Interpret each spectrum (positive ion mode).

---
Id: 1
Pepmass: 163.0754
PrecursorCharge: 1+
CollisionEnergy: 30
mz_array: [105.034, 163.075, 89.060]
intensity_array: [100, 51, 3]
annotation: ["C7H5O+", "C10H11O2+ precursor", null]
Result: Composition C10H11O2+; not identified further. Possibly formed in the source. Confidence 1.00. RT 128 s.

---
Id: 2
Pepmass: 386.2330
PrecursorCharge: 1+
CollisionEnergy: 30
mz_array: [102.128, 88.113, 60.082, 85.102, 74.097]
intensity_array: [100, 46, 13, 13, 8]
annotation: ["C6H16N+", "C5H14N+", "C3H10N+", "C6H13+", "C4H12N+"]
Result: Level 4: C23H32NO4+. RT 156 s.

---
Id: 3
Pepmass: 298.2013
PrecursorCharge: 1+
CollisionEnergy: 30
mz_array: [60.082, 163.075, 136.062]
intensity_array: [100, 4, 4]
annotation: [null, "C10H11O2+", null]
Result: Ion formula probably C16H28NO4+. Confidence 0.76. RT 129 s.

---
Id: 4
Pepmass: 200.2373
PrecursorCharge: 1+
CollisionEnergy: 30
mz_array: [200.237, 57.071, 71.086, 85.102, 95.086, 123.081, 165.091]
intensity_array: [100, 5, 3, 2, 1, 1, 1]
annotation: ["C13H30N+ precursor", "C4H9+", "C5H11+", "C6H13+", null, null, null]
Result: Composition C13H30N+; not identified further. Confidence 1.00. RT 147 s.

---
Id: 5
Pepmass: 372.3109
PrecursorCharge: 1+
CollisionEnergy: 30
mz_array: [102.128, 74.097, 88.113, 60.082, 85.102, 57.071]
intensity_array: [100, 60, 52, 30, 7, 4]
annotation: [null, null, null, null, "C6H13+", null]
Result: Composition C21H42NO4+; not identified further. Confidence 0.97. RT 140 s.

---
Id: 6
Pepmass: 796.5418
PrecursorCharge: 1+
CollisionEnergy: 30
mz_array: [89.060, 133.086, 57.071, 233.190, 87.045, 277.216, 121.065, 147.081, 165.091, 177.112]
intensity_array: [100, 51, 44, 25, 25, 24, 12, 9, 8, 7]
annotation: ["C4H9O2+", "C6H13O3+", "C4H9+", "C16H25O+", "C4H7O2+", "C18H29O2+", "C8H9O+", "C10H11O+", "C10H13O2+", "C8H17O4+"]
Result: C40H78NO14+; most likely C40H74O14 as [M+NH4]+. No structure assigned. Likely class: Benzene and substituted derivatives. Confidence 0.98. RT 164 s.
Candidates for C40H74O14 [M+NH4]+, with the chance of each: Triton X-100.13, CC(C)(C)CC(C)(C)c1ccc(OCCOCCOCCOCCOCCOCCOCCOCCOCCOCCOCCOCCOCCO)cc1: 0.48; CCCCCCCCc1ccc(OCCOCCOCCOCCOCCOCCOCCOCCOCCOCCOCCOCCOCCO)cc1: 0.15; something else: 0.37

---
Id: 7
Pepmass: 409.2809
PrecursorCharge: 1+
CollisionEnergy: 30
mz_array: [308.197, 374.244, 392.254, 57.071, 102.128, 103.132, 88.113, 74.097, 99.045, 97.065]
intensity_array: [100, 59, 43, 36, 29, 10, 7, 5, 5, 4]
annotation: ["C16H26N3O3+", "C21H32N3O3+", "C21H34N3O4+", "C4H9+", "C6H16N+", null, "C5H14N+", "C4H12N+", "C5H7O2+", "C6H9O+"]
Result: Ion formula probably C21H37N4O4+. Confidence 0.57. RT 144 s.

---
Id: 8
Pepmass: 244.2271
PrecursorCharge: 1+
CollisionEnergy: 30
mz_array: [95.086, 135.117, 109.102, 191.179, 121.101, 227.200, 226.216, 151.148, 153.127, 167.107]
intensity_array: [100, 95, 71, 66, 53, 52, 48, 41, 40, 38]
annotation: ["C7H11+", null, "C8H13+", "C14H23+", "C9H13+", "C14H27O2+", "C14H28NO+", "C11H19+", null, null]
Result: Composition C14H30NO2+; not identified further. Confidence 0.94. RT 144 s.

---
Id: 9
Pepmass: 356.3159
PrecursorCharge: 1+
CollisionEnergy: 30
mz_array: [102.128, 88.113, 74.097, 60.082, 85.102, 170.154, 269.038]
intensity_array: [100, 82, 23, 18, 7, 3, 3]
annotation: ["C6H16N+", "C5H14N+", "C4H12N+", "C3H10N+", "C6H13+", null, null]
Result: Composition C21H42NO3+; not identified further. Confidence 0.99. RT 141 s.

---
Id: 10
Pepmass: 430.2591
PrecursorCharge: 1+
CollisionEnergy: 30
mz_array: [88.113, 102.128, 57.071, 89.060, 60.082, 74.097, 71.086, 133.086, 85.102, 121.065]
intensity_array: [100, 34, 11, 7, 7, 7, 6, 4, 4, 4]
annotation: ["C5H14N+", "C6H16N+", "C4H9+", null, "C3H10N+", "C4H12N+", "C5H11+", null, null, null]
Result: The ion is best explained as C25H36NO5+. RT 160 s.

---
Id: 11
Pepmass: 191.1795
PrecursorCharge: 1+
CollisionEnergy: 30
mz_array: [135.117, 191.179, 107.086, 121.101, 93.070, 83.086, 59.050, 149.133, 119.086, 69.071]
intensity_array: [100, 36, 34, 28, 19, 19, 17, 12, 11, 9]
annotation: ["C10H15+", "C14H23+ precursor", "C8H11+", "C9H13+", "C7H9+", "C6H11+", null, "C11H17+", "C9H11+", "C5H9+"]
Result: Composition C14H23+; not identified further. Confidence 1.00. RT 147 s.

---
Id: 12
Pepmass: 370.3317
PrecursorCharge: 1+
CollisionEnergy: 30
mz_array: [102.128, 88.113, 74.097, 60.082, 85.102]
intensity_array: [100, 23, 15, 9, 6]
annotation: ["C6H16N+", "C5H14N+", "C4H12N+", "C3H10N+", "C6H13+"]
Result: Composition C22H44NO3+; not identified further. Confidence 0.91. RT 144 s.

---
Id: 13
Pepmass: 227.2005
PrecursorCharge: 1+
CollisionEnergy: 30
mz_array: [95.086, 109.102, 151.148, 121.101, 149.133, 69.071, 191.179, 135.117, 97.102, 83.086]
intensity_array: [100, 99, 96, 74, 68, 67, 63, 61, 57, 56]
annotation: ["C7H11+", "C8H13+", "C11H19+", "C9H13+", "C11H17+", "C5H9+", "C14H23+", null, "C7H13+", "C6H11+"]
Result: Composition C14H27O2+; not identified further. Confidence 1.00. RT 144 s.

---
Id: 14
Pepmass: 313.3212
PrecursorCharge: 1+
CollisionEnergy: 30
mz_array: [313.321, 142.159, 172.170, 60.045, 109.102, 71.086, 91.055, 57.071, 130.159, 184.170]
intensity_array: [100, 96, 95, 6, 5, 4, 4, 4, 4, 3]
annotation: ["C19H41N2O+ precursor", "C9H20N+", "C10H22NO+", "C2H6NO+", "C8H13+", "C5H11+", "C7H7+", "C4H9+", "C8H20N+", null]
Result: C19H41N2O+; most likely C19H40N2O as [M+H]+. No structure assigned. Likely class: Carboxylic acids and derivatives. Confidence 0.95. RT 141 s.

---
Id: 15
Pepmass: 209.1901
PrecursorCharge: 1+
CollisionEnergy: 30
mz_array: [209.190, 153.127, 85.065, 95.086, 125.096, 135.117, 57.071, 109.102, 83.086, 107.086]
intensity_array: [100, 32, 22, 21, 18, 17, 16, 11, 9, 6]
annotation: ["C14H25O+ precursor", "C10H17O+", "C5H9O+", "C7H11+", "C8H13O+", "C10H15+", "C4H9+", "C8H13+", "C6H11+", "C8H11+"]
Result: Composition C14H25O+; not identified further. Confidence 1.00. RT 147 s.
Candidates for C14H26O2 [M+H-H2O]+, with the chance of each: 2,4,7,9-Tetramethyl-5-decyne-4,7-diol, CC(C)CC(C)(O)C#CC(C)(O)CC(C)C: 0.30; something else: 0.70

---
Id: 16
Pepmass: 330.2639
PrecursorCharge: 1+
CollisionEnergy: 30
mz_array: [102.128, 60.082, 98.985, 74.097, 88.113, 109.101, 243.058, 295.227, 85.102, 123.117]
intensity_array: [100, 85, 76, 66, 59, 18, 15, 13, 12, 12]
annotation: [null, null, null, null, null, "C8H13+", null, "C18H31O3+", "C6H13+", "C9H15+"]
Result: Composition C18H36NO4+; not identified further. Confidence 0.98. RT 138 s.

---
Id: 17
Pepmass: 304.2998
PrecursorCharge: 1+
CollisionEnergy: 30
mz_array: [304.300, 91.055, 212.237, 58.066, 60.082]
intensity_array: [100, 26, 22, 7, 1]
annotation: ["C21H38N+ precursor", "C7H7+", "C14H30N+", "C3H8N+", null]
Result: [M]+ of C21H38N: Benzododecinium, CCCCCCCCCCCC[N+](C)(C)Cc1ccccc1, or an isomer much like it. Likely class: Benzene and substituted derivatives. Confidence 0.95. RT 148 s.
Candidates for C21H38N [M]+, with the chance of each: Benzododecinium, CCCCCCCCCCCC[N+](C)(C)Cc1ccccc1: 0.48; something else: 0.52

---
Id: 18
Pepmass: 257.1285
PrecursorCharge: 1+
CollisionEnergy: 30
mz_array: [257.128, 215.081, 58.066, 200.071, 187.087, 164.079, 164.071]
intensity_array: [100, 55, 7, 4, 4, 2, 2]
annotation: ["C15H17N2O2+ precursor", "C12H11N2O2+", "C3H8N+", "C12H10NO2+", "C11H11N2O+", null, null]
Result: Composition C15H17N2O2+; not identified further. Confidence 0.98. RT 125 s.

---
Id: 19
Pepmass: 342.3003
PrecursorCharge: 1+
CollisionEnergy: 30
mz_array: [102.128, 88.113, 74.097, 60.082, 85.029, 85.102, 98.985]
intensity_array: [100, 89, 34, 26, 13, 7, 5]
annotation: ["C6H16N+", "C5H14N+", "C4H12N+", "C3H10N+", "C4H5O2+", "C6H13+", null]
Result: Ion formula probably C20H40NO3+. Confidence 0.82. RT 134 s.

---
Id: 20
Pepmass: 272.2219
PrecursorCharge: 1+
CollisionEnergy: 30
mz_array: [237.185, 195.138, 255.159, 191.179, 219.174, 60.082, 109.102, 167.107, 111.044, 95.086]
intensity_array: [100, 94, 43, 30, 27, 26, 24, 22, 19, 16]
annotation: ["C15H25O2+", "C12H19O2+", null, "C14H23+", "C15H23O+", null, "C8H13+", null, "C6H7O2+", "C7H11+"]
Result: Composition C15H30NO3+; not identified further. Confidence 0.99. RT 128 s.

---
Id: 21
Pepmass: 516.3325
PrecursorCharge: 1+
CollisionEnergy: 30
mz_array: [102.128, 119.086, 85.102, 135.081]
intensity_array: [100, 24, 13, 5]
annotation: ["C6H16N+", "C9H11+", "C6H13+", "C9H11O+"]
Result: The ion is best explained as C30H46NO6+. RT 131 s.

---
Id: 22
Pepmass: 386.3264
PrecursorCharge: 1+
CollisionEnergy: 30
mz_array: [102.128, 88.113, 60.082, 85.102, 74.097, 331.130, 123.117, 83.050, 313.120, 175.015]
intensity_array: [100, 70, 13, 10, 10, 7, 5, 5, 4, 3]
annotation: ["C6H16N+", "C5H14N+", "C3H10N+", "C6H13+", "C4H12N+", null, "C9H15+", "C5H7O+", null, null]
Result: Composition C22H44NO4+; not identified further. Confidence 0.92. RT 151 s.
Candidates for C22H40O4 [M+NH4]+, with the chance of each: Octadecyl fumarate, CCCCCCCCCCCCCCCCCCOC(=O)C=CC(=O)O: 0.25; something else: 0.75

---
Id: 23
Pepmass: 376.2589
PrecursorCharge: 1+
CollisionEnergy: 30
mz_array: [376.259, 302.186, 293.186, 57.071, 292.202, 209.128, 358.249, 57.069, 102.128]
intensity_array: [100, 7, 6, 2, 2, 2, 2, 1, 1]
annotation: ["C21H34N3O3+ precursor", "C17H24N3O2+", "C16H25N2O3+", "C4H9+", "C16H26N3O2+", "C11H17N2O2+", "C21H32N3O2+", "C4H9+", "C6H16N+"]
Result: Composition C21H34N3O3+; not identified further. Confidence 0.93. RT 128 s.

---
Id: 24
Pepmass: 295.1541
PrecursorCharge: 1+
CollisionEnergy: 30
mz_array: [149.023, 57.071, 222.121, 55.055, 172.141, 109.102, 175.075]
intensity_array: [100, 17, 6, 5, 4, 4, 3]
annotation: ["C8H5O3+", "C4H9+", null, "C4H7+", null, null, null]
Result: C16H23O5+; most likely C16H22O5 as [M+H]+. No structure assigned. Likely class: Benzene and substituted derivatives. Confidence 0.96. RT 134 s.

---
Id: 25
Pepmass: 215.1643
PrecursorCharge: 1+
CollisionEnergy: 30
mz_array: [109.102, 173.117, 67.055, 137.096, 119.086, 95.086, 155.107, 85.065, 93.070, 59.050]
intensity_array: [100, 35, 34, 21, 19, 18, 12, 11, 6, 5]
annotation: ["C8H13+", "C9H17O3+", "C5H7+", "C9H13O+", "C9H11+", "C7H11+", "C9H15O2+", "C5H9O+", "C7H9+", "C3H7O+"]
Result: C12H23O3+; most likely C12H22O3 as [M+H]+. No structure assigned. Confidence 0.96. RT 164 s.

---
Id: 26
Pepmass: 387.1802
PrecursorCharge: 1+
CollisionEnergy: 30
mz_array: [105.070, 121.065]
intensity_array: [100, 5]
annotation: ["C8H9+", "C8H9O+"]
Result: Composition C22H27O6+; not identified further. Confidence 1.00. RT 129 s.

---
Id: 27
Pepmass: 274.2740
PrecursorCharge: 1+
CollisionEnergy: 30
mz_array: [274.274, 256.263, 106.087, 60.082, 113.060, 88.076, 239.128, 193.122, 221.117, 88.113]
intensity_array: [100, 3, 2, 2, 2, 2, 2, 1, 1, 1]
annotation: ["C16H36NO2+ precursor", "C16H34NO+", null, null, null, null, null, null, null, null]
Result: Composition C16H36NO2+; not identified further. Confidence 1.00. RT 141 s.

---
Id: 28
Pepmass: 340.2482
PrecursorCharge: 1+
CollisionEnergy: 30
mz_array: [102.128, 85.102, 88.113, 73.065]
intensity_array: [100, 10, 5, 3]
annotation: [null, "C6H13+", null, null]
Result: Composition C19H34NO4+; not identified further. Confidence 0.93. RT 125 s.

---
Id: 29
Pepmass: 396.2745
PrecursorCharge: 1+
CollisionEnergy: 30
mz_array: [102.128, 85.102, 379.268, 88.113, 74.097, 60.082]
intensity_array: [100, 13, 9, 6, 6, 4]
annotation: ["C6H16N+", "C6H13+", null, "C5H14N+", "C4H12N+", null]
Result: Ion formula probably C22H38NO5+. Confidence 0.59. RT 131 s.

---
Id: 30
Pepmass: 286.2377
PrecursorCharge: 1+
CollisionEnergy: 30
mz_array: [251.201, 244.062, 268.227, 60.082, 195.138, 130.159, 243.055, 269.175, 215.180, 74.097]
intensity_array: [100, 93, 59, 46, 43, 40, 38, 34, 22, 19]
annotation: ["C16H27O2+", null, "C16H30NO2+", null, null, null, null, null, "C16H23+", null]
Result: Composition C16H32NO3+; not identified further. Confidence 0.97. RT 141 s.

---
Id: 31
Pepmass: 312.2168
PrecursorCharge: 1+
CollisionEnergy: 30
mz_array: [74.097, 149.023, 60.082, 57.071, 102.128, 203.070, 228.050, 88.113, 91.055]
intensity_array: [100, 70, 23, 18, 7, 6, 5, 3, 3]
annotation: [null, "C8H5O3+", null, "C4H9+", null, null, null, null, null]
Result: Composition C17H30NO4+; not identified further. Confidence 0.93. RT 130 s.

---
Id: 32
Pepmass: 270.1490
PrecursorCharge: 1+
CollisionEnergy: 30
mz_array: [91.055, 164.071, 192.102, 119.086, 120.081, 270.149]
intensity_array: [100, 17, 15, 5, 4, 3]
annotation: ["C7H7+", "C9H10NO2+", "C11H14NO2+", "C9H11+", "C8H10N+", "C17H20NO2+ precursor"]
Result: C17H20NO2+; most likely C17H19NO2 as [M+H]+. No structure assigned. Confidence 0.89. RT 160 s.

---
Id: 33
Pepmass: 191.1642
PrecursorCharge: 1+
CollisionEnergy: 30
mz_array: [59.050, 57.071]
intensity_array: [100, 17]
annotation: ["C3H7O+", "C4H9+"]
Result: C10H23O3+; most likely C10H22O3 as [M+H]+. No structure assigned. Likely class: Organooxygen compounds. Confidence 0.99. RT 131 s.
Candidates for C10H22O3 [M+H]+, with the chance of each: 1-(1-butoxypropan-2-yloxy)propan-2-ol, CCCCOCC(C)OCC(C)O: 0.24; 2-(2-butoxypropoxy)propan-1-ol, CCCCOC(C)COC(C)CO: 0.05; 3-(3-butoxypropoxy)propan-1-ol, CCCCOCCCOCCCO (in silico): 0.03; something else: 0.68

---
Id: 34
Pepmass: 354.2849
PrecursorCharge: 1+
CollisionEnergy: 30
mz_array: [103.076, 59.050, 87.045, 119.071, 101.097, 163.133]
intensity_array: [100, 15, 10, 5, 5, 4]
annotation: ["C5H11O2+", "C3H7O+", "C4H7O2+", "C5H11O3+", "C6H13O+", null]
Result: C17H40NO6+; most likely C17H36O6 as [M+NH4]+. No structure assigned. Likely class: Organooxygen compounds. Confidence 0.95. RT 144 s.
Candidates for C17H36O6 [M+NH4]+, with the chance of each: CCCCOCCOCCOCOCCOCCOCCCC: 0.42; something else: 0.58

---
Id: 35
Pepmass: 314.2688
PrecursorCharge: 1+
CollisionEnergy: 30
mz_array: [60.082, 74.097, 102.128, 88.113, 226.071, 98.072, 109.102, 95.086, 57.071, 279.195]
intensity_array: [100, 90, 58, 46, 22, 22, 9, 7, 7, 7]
annotation: ["C3H10N+", "C4H12N+", "C6H16N+", "C5H14N+", null, null, "C8H13+", "C7H11+", "C4H9+", null]
Result: Composition C18H36NO3+; not identified further. Confidence 0.98. RT 130 s.

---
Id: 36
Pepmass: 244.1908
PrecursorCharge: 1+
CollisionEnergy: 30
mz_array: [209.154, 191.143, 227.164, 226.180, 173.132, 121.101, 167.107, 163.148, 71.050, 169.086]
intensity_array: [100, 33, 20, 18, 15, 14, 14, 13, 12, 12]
annotation: ["C13H21O2+", "C13H19O+", "C13H23O3+", "C13H24NO2+", "C13H17+", "C9H13+", "C10H15O2+", "C12H19+", "C4H7O+", null]
Result: Composition C13H26NO3+; not identified further. Confidence 1.00. RT 125 s.

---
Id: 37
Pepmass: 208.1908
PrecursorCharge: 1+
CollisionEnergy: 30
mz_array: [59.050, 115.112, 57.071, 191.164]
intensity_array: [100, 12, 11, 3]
annotation: ["C3H7O+", "C7H15O+", "C4H9+", null]
Result: C10H26NO3+; most likely C10H22O3 as [M+NH4]+. No structure assigned. Likely class: Organooxygen compounds. Confidence 0.97. RT 131 s.
Candidates for C10H22O3 [M+NH4]+, with the chance of each: 1-(1-butoxypropan-2-yloxy)propan-2-ol, CCCCOCC(C)OCC(C)O: 0.12; something else: 0.88

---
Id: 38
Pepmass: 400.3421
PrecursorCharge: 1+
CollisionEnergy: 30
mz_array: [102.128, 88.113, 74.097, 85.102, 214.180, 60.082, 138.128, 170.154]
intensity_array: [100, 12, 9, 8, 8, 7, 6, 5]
annotation: ["C6H16N+", "C5H14N+", "C4H12N+", "C6H13+", "C12H24NO2+", "C3H10N+", "C9H16N+", "C10H20NO+"]
Result: Composition C23H46NO4+; not identified further. Confidence 0.98. RT 144 s.

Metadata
Species: Homo sapiens
Acquired on: Thermo Q Exactive Orbitrap
Sample: material: pancreatic cancer cells; extract: methanol/MTBE/water lipid extraction (upper MTBE phase); strain: MiaPaCa-2; chromatography: Reversed phase; Cadenza CD-C18 HPLC column (3.0 μm) 2.0 mm i.d. x 150 mm length (Imtakt, CD025)
Title: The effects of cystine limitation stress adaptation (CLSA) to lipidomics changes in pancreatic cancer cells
